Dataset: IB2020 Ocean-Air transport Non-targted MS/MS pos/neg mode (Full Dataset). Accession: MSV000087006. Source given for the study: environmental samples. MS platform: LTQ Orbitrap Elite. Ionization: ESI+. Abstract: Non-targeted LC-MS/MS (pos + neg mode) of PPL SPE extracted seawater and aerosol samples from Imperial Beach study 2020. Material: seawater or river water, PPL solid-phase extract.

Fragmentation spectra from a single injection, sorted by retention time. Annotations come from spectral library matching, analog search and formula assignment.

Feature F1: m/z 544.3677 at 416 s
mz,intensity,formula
73.064,4,
83.085,6,C6H11+
87.044,4,
89.059,57,C4H9O2+
90.084,2,
97.100,32,C7H13+
107.069,2,
107.085,7,C8H11+
112.111,4,
117.090,5,C6H13O2+
125.095,100,C8H13O+
131.069,3,
133.085,66,C6H13O3+
143.105,6,C8H15O2+
149.116,2,
151.111,2,
157.121,36,C9H17O2+
169.121,66,C10H17O2+
177.111,17,C8H17O4+
184.073,3,
187.132,7,C10H19O3+
201.147,6,C11H21O3+
221.139,2,
231.158,11,C12H23O4+
245.173,4,C13H25O4+
275.183,5,C14H27O5+
278.826,2,
296.148,2,
349.288,2,
357.662,2,
446.322,5,
493.934,2,
494.225,9,
516.991,2,
526.242,4,
ID: C25H54NO11+; most likely C25H50O11 as [M+NH4]+. No structure assigned.
Chance of each structure for C25H50O11 [M+NH4]+: COC(=O)CCCCCCCOCCOCCOCCOCCOCCOCCOCCOCCO (in silico) 13%; other 87%

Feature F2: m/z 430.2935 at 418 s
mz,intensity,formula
93.069,11,C7H9+
95.048,14,C6H7O+
96.080,69,C6H10N+
107.085,10,C8H11+
108.079,7,C7H10N+
109.064,15,C7H9O+
109.100,10,C8H13+
112.075,68,C6H10NO+
119.085,7,C9H11+
121.064,10,C8H9O+
121.100,9,C9H13+
123.080,7,C8H11O+
124.075,10,C7H10NO+
126.090,14,C7H12NO+
135.079,10,C9H11O+
142.085,10,C7H12NO2+
145.099,5,C11H13+
147.116,9,C11H15+
159.115,8,C12H15+
161.131,7,C12H17+
163.111,6,C11H15O+
177.126,6,C12H17O+
204.101,6,C12H14NO2+
235.114,10,
236.116,9,
237.118,6,
326.140,6,
336.250,11,C20H34NO3+ (C6H6O lost)
384.220,6,
394.271,9,C26H36NO2+ (2 H2O lost)
398.156,6,
402.230,7,
412.173,7,
412.211,6,
412.283,10,C26H38NO3+ (H2O lost)
430.293,100,C26H40NO4+ precursor
ID: The ion is C26H40NO4+.

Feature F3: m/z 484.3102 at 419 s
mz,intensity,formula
133.085,4,C6H13O3+
183.136,2,
215.127,5,C11H19O4+
229.142,100,C12H21O4+
259.153,4,C13H23O5+
303.179,4,
484.316,7,
ID: C22H46NO10+; most likely C22H42O10 as [M+NH4]+. No structure assigned.
Chance of each structure for C22H42O10 [M+NH4]+: bis[2-[2-(2-hydroxyethoxy)ethoxy]ethyl] decanedioate, O=C(CCCCCCCCC(=O)OCCOCCOCCO)OCCOCCOCCO 20%; O=C(O)CCCCCCCCC(=O)OCCOCCOCCOCCOCCOCCO (in silico) 14%; other 66%

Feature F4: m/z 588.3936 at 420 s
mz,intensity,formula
73.064,3,
81.069,3,
83.085,6,C6H11+
87.043,7,C4H7O2+
89.059,71,C4H9O2+
97.101,36,C7H13+
107.084,4,
117.090,5,C6H13O2+
125.095,100,C8H13O+
130.085,2,
131.069,5,C6H11O3+
133.085,75,C6H13O3+
143.106,8,C8H15O2+
149.989,2,
157.121,37,C9H17O2+
159.034,2,
166.122,7,C10H16NO+
169.121,60,C10H17O2+
175.095,3,
177.111,17,C8H17O4+
184.072,4,
187.132,9,C10H19O3+
201.147,6,C11H21O3+
231.159,8,
275.185,4,C14H27O5+
460.319,3,
515.259,2,
ID: C27H58NO12+; most likely C27H54O12 as [M+NH4]+. No structure assigned.

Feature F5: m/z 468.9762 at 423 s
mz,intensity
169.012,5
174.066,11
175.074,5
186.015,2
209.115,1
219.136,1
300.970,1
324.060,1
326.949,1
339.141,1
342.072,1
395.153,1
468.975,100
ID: No annotation.

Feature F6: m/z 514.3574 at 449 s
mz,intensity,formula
69.069,3,
73.064,3,
81.069,5,C6H9+
83.048,2,
87.044,5,C4H7O2+
89.059,51,C4H9O2+
93.069,3,
95.084,3,
97.064,4,C6H9O+
97.100,3,
107.069,2,
111.116,6,C8H15+
117.090,5,C6H13O2+
121.100,19,C9H13+
133.085,55,C6H13O3+
139.111,100,C9H15O+
171.137,24,C10H19O2+
177.111,14,C8H17O4+
183.137,62,C11H19O2+
201.148,8,C11H21O3+
215.163,4,C12H23O3+
245.174,10,C13H25O4+
289.200,6,
327.197,3,
333.225,2,
ID: C24H52NO10+; most likely C24H48O10 as [M+NH4]+. No structure assigned. Likely class: Fatty Acyls.
Chance of each structure for C24H48O10 [M+NH4]+: COC(=O)CCCCCCCCOCCOCCOCCOCCOCCOCCOCCO (in silico) 10%; other 90%

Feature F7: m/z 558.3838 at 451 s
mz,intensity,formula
69.069,3,
73.064,4,
81.069,6,C6H9+
87.043,3,
89.059,53,C4H9O2+
93.069,3,
95.085,3,
97.064,4,C6H9O+
97.100,4,
107.070,3,
111.116,7,C8H15+
117.090,4,C6H13O2+
121.100,17,C9H13+
133.085,55,C6H13O3+
139.111,100,C9H15O+
171.137,25,C10H19O2+
177.111,15,C8H17O4+
183.137,52,C11H19O2+
201.147,6,C11H21O3+
215.163,4,
245.174,7,C13H25O4+
289.198,2,
476.370,4,
ID: C26H56NO11+; most likely C26H52O11 as [M+NH4]+. No structure assigned.
Chance of each structure for C26H52O11 [M+NH4]+: COC(=O)CCCCCCCCOCCOCCOCCOCCOCCOCCOCCOCCO (in silico) 14%; other 86%

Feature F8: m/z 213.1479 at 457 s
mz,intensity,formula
57.069,22,C4H9+ (C8H12O3 lost)
109.100,2,
127.075,100,C7H11O2+ (C5H10O lost)
135.116,2,
139.074,9,C8H11O2+ (C4H10O lost)
149.131,2,
153.126,3,
157.100,3,
167.142,3,
171.116,3,
171.137,7,C10H19O2+ (C2H2O lost)
177.127,3,
185.095,4,
185.132,2,
195.137,96,C12H19O2+ (H2O lost)
213.148,48,C12H21O3+ precursor
ID: The ion is C12H21O3+.

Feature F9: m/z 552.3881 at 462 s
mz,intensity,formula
156.101,6,C8H14NO2+
236.163,20,C14H22NO2+
282.203,2,
292.189,12,C17H26NO3+
310.199,100,C17H28NO4+
338.232,2,
460.339,2,
478.350,9,C28H48NO5+ (C3H6O2 lost)
514.347,3,
516.364,7,C31H50NO5+ (2 H2O lost)
534.375,44,C31H52NO6+ (H2O lost)
552.386,69,C31H54NO7+ precursor
ID: Tentative composition C31H54NO7+.

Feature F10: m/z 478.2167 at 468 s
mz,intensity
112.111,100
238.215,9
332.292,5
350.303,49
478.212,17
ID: Unassigned.

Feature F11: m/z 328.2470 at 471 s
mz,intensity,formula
95.085,2,
98.096,2,
99.080,2,
123.080,3,C8H11O+
135.116,4,C10H15+ (C8H19NO4 lost)
140.106,25,C8H14NO+ (C10H20O3 lost)
141.090,5,
153.126,2,
158.117,100,C8H16NO2+ (C10H18O2 lost)
159.120,7,
176.127,71,C8H18NO3+ (C10H16O lost)
177.131,5,
310.236,12,C18H32NO3+ (H2O lost)
311.241,2,
328.246,19,C18H34NO4+ precursor
ID: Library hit: CC(C)CC1NC(=O)CCCCCCCC(C)OC(=O)CC1O; C18H33NO4; [M+H]+.

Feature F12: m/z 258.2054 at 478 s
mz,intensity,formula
81.069,2,
163.147,16,C12H19+ (C2H9NO3 lost)
173.131,6,C13H17+ (CH11NO3 lost)
180.173,12,C12H22N+ (C2H6O3 lost)
181.157,12,C12H21O+ (C2H7NO2 lost)
191.141,2,
198.184,7,C12H24NO+ (C2H4O2 lost)
208.168,8,C13H22NO+ (CH6O2 lost)
209.152,3,
213.183,2,
214.040,2,
226.179,100,C13H24NO2+ (CH4O lost)
227.163,3,
ID: C14H28NO3+; most likely C14H27NO3 as [M+H]+. No structure assigned.
Chance of each structure for C14H27NO3 [M+H]+: COC(=O)CCCCCCCCCCCC(N)=O (in silico) 9%; 14-amino-14-oxotetradecanoic acid, NC(=O)CCCCCCCCCCCCC(=O)O (in silico) 3%; other 88%

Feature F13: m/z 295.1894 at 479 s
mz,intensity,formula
57.069,5,C4H9+
133.100,2,C10H13+ (C7H14O4 lost)
137.059,3,C8H9O2+ (C9H18O2 lost)
151.111,1,
161.095,2,C11H13O+ (C6H14O3 lost)
175.111,2,C12H15O+ (C5H12O3 lost)
179.106,6,C11H15O2+ (C6H12O2 lost)
193.121,5,C12H17O2+ (C5H10O2 lost)
203.106,2,
211.132,2,C12H19O3+ (C5H8O lost)
221.116,13,C13H17O3+ (C4H10O lost)
235.168,4,C15H23O2+ (C2H4O2 lost)
239.126,38,C13H19O4+ (C4H8 lost)
249.183,1,
259.168,1,
277.178,21,C17H25O3+ (H2O lost)
295.189,100,C17H27O4+ precursor
ID: The ion is C17H27O4+.

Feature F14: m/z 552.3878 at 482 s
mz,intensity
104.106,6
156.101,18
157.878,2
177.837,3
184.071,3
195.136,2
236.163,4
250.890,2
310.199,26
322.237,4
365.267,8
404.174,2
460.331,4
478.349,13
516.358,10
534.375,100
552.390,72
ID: Not annotated.

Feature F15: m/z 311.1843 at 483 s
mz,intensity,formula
181.049,2,
209.116,55,C12H17O3+ (C5H10O2 lost)
210.119,4,
237.111,100,C13H17O4+ (C4H10O lost)
238.114,8,
255.121,15,C13H19O5+ (C4H8 lost)
293.173,3,
311.186,2,C17H27O5+ precursor
ID: Tentative composition C17H27O5+.

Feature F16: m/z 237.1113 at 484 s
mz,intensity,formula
111.043,10,C6H7O2+ (C7H10O2 lost)
111.080,4,
125.022,2,
125.059,2,
139.038,2,
153.054,19,C8H9O3+ (C5H8O lost)
163.038,3,
163.111,3,
181.048,32,C9H9O4+ (C4H8 lost)
181.121,3,
191.106,15,C12H15O2+ (CH2O2 lost)
195.101,2,
205.121,4,
209.116,100,C12H17O3+ (CO lost)
219.100,9,C13H15O3+ (H2O lost)
219.173,2,
237.110,54,C13H17O4+ precursor
ID: The ion is C13H17O4+.

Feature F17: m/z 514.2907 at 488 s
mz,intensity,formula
86.096,4,
104.106,4,
184.072,100,C5H15NO4P+
185.076,2,
514.295,5,C26H45NO7P+ precursor
ID: Fragments are those of a lysophosphatidylcholine. Mass fits LPC 18:5, C26H44NO7P, as [M+H]+. Double-bond position and branching are not determined.

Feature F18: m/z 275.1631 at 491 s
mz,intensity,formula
159.080,1,C11H11O+ (C6H12O2 lost)
201.089,1,C13H13O2+ (C4H10O lost)
201.126,1,C14H17O+ (C3H6O2 lost)
215.105,1,C14H15O2+ (C3H8O lost)
215.142,1,C15H19O+ (C2H4O2 lost)
219.100,1,C13H15O3+ (C4H8 lost)
219.173,3,C15H23O+ (C2O2 lost)
229.120,1,C15H17O2+ (C2H6O lost)
229.157,1,C16H21O+ (CH2O2 lost)
233.150,1,
243.101,1,
243.136,1,C16H19O2+ (CH4O lost)
247.167,9,C16H23O2+ (CO lost)
257.116,1,
257.152,1,C17H21O2+ (H2O lost)
257.188,1,
275.162,100,C17H23O3+ precursor
ID: The ion is C17H23O3+.
